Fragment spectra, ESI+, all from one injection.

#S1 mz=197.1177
x=91.0532 intensity=9 annotation=C7H7+ (loss of C4H10O3), x=105.0696 intensity=22 annotation=C8H9+ (loss of C3H8O3), x=107.0853 intensity=17 annotation=C8H11+ (loss of C3H6O3), x=121.0652 intensity=7 annotation=C8H9O+ (loss of C3H8O2), x=133.1013 intensity=41 annotation=C10H13+ (loss of CH2O2 + H2O), x=135.1171 intensity=24 annotation=C10H15+ (loss of CH2O3), x=161.0960 intensity=22 annotation=C11H13O+ (loss of 2 H2O), x=179.1070 intensity=95 annotation=C11H15O2+ (loss of H2O)
x=180.1099 intensity=17, x=197.1172 intensity=100 annotation=precursor
Assignment: The ion is C11H17O3+. RT 2.8 min.

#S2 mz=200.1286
x=105.0705 intensity=15 annotation=C8H9+ (loss of C2H9NO3), x=119.0845 intensity=5 annotation=C9H11+ (loss of CH7NO3), x=126.0539 intensity=28 annotation=C6H8NO2+ (loss of C4H10O), x=132.1034 intensity=4, x=141.0531 intensity=23, x=144.0671 intensity=4, x=154.0865 intensity=68 annotation=C8H12NO2+ (loss of C2H6O), x=155.0908 intensity=11
x=198.1808 intensity=6, x=200.1272 intensity=100 annotation=precursor
Assignment: C10H18NO3+; most likely C10H17NO3 as [M+H]+. No structure assigned. RT 2.9 min.

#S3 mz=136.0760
x=91.0540 intensity=100 annotation=C7H7+ (loss of CH3NO), x=92.0587 intensity=10, x=117.0569 intensity=6, x=118.0634 intensity=13, x=136.0760 intensity=51 annotation=precursor
Assignment: The ion is C8H10NO+. RT 1.5 min.

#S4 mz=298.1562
x=106.0655 intensity=5 annotation=C7H8N+ (loss of C10H12N2O2), x=107.0727 intensity=5 annotation=C7H9N+•, x=108.0809 intensity=5 annotation=C7H10N+ (loss of C10H10N2O2), x=116.0503 intensity=4 annotation=C8H6N+ (loss of C9H14N2O2), x=120.0810 intensity=4 annotation=C8H10N+ (loss of C9H10N2O2), x=133.0764 intensity=20 annotation=C8H9N2+ (loss of C9H11NO2), x=148.0755 intensity=4 annotation=C9H10NO+ (loss of C8H10N2O), x=223.1242 intensity=4 annotation=C15H15N2+ (loss of C2H5NO2)
x=240.1497 intensity=6 annotation=C15H18N3+ (loss of C2H2O2), x=298.1565 intensity=100 annotation=precursor
Assignment: C17H20N3O2+; most likely C17H19N3O2 as [M+H]+. No structure assigned. RT 2.7 min.

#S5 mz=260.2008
x=105.0708 intensity=7 annotation=C8H9+ (loss of C9H17NO), x=106.0648 intensity=18 annotation=C7H8N+ (loss of C10H18O), x=120.0816 intensity=4 annotation=C8H10N+ (loss of C9H16O), x=134.0951 intensity=7, x=185.1141 intensity=4, x=240.1749 intensity=55, x=241.1779 intensity=27, x=242.1904 intensity=100 annotation=C17H24N+ (loss of H2O)
x=243.1937 intensity=14, x=260.2007 intensity=34 annotation=precursor
Assignment: C17H26NO+; most likely C17H25NO as [M+H]+. No structure assigned. RT 2.9 min.

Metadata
Species: Cyanobacteria
Mass spectrometer: maXis
Title: Cyanobacteria Plate 32 33 34
